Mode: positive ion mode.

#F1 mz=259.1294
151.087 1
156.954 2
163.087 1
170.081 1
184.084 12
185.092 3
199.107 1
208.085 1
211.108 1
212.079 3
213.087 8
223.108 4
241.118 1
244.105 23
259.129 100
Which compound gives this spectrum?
Fragment formulas: 241.118 C11H17N2O4+, 223.108 C11H15N2O3+, 213.087 C9H13N2O4+, 185.092 C8H13N2O3+, 170.081 C8H12NO3+, 151.087 C8H11N2O+. Ion C11H19N2O5+, likely [M+H]+ of C11H18N2O5; structure open. Confidence 1.00. RT 0.7 min.
Structure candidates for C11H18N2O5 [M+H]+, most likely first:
  aplysiapalythine C, CN=C1CC(O)(CO)CC(NCC(=O)O)=C1OC 0.29
  COC1=C(NC=C(O)CO)CC(O)(CO)CC1=N (in silico) 0.06
  other 0.65

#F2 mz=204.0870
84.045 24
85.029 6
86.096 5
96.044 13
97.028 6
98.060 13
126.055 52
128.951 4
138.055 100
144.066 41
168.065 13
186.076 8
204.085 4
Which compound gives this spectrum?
Peaks explained: 138.055 C7H8NO2+, 126.055 C6H8NO2+. The ion is C8H14NO5+. Likely class: Organooxygen compounds. Confidence 1.00. RT 0.7 min.

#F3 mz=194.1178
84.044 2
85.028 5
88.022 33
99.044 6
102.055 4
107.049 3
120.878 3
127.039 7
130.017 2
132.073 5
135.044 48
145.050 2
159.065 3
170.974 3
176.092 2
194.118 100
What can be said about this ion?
The ion is C11H16NO2+. Confidence 0.96. RT 0.7 min.

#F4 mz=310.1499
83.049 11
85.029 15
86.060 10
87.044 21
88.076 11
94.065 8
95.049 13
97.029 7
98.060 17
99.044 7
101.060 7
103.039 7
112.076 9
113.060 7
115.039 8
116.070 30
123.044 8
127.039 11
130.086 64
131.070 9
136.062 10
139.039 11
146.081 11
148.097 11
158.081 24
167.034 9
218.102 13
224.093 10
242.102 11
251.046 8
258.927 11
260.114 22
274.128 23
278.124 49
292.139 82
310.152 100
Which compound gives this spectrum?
Not annotated. RT 0.8 min.

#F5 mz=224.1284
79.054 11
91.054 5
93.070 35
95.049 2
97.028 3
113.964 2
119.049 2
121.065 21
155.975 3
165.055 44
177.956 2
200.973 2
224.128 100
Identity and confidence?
Assigned ions: 165.055 C9H9O3+, 93.070 C7H9+. The ion is C12H18NO3+. Confidence 0.99. RT 0.8 min.

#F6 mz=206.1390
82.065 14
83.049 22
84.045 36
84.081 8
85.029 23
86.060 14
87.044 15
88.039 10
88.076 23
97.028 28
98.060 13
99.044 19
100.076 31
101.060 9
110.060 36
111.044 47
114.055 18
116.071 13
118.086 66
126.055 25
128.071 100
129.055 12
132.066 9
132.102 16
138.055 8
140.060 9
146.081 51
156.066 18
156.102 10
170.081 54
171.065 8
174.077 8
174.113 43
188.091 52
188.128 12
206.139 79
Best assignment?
Fragment formulas: 128.071 C6H10NO2+, 118.086 C5H12NO2+. The ion is C9H20NO4+. Confidence 1.00. RT 0.9 min.

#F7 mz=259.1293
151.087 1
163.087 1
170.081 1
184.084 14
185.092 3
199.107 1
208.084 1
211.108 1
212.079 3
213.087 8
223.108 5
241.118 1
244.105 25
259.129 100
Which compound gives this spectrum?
Peaks explained: 241.118 C11H17N2O4+, 223.108 C11H15N2O3+, 213.087 C9H13N2O4+, 185.092 C8H13N2O3+, 170.081 C8H12NO3+, 151.087 C8H11N2O+. Ion C11H19N2O5+, likely [M+H]+ of C11H18N2O5; structure open. Confidence 1.00. RT 0.9 min.
Structure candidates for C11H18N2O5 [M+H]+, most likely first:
  aplysiapalythine C, CN=C1CC(O)(CO)CC(NCC(=O)O)=C1OC 0.29
  COC1=C(NC=C(O)CO)CC(O)(CO)CC1=N (in silico) 0.06
  other 0.65

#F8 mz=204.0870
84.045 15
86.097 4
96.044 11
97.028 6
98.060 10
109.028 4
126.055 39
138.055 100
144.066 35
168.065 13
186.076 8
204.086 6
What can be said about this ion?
Peaks explained: 168.065 C8H10NO3+, 144.066 C6H10NO3+, 138.055 C7H8NO2+, 126.055 C6H8NO2+, 96.044 C5H6NO+, 84.045 C4H6NO+. The ion is C8H14NO5+. Likely class: Organooxygen compounds. Possibly formed in the source. Confidence 1.00. RT 0.9 min.

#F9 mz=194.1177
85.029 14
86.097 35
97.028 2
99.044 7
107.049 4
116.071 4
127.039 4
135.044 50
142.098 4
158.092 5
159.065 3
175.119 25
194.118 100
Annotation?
Peaks explained: 135.044 C8H7O2+, 86.097 C5H12N+. The ion is C11H16NO2+. Confidence 0.95. RT 1.0 min.

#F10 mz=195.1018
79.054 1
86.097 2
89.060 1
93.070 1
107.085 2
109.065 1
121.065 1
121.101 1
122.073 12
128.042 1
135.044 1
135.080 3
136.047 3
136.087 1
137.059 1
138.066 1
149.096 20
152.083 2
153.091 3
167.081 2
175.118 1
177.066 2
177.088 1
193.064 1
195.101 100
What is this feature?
Fragments: 153.091 C9H13O2+, 149.096 C10H13O+, 135.080 C9H11O+. C11H15O3+ fits the precursor and fragments; [M+H]+ of C11H14O3. Structure not assigned. RT 1.0 min.

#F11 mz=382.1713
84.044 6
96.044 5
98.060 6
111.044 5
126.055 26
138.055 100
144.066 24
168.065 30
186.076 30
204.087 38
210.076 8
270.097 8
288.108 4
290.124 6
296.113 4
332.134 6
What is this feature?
Peaks explained: 204.087 C8H14NO5+, 186.076 C8H12NO4+, 168.065 C8H10NO3+, 144.066 C6H10NO3+, 138.055 C7H8NO2+, 126.055 C6H8NO2+. Ion C15H28NO10+, likely [M+H]+ of C15H27NO10; structure open. Likely class: Organooxygen compounds. Confidence 0.98. RT 1.1 min.

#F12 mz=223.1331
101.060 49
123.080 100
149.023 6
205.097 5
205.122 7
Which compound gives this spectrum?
Main product ions: 205.122 C13H17O2+, 101.060 C5H9O2+. The ion is C13H19O3+. Confidence 1.00. RT 1.1 min.

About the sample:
Source given for the study: environmental samples
Mass spectrometer: Q Exactive
Preparation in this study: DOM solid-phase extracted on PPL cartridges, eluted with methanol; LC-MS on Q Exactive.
Setting: water depth 12 m
Material: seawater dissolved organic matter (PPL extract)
Extract: PPL solid-phase extraction, methanol
Data set: DOM - Patagonia Fjord
Tags: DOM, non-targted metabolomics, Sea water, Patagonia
